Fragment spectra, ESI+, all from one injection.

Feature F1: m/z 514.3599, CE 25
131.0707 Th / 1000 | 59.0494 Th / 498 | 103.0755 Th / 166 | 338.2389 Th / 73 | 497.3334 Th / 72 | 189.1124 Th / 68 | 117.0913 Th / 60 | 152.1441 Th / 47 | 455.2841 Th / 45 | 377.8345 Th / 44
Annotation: C24H52NO10+; most likely C24H48O10 as [M+NH4]+. No structure assigned.
Candidates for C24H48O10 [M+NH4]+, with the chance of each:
CC(O)COC(C)COC(C)COC(C)COC(C)COC(C)COC(C)COC(C)C(=O)O (in silico) (0.16)
CC(O)COC(C)COC(C)COC(C)C(=O)OC(C)COC(C)COC(C)COC(C)CO (0.08)
CC(O)COC(C)COC(C)COC(C)COC(C)COC(C)COC(C)COCCC(=O)O (0.04)
none of these (0.72)

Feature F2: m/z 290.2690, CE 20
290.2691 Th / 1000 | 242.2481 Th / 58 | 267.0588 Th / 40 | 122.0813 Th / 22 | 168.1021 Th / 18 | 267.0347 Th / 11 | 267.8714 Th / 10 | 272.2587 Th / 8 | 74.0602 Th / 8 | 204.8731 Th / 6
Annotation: Ion formula C16H36NO3+; adduct and structure open.

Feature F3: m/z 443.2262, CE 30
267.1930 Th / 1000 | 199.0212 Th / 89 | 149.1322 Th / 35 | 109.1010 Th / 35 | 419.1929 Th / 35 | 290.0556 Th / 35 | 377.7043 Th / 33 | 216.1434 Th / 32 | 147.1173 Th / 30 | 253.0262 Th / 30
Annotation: C20H36NaO9+; most likely C20H36O9 as [M+Na]+. No structure assigned. Another ion of the same compound would help confirm this.

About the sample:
Organism listed for the study: Homo sapiens
Study: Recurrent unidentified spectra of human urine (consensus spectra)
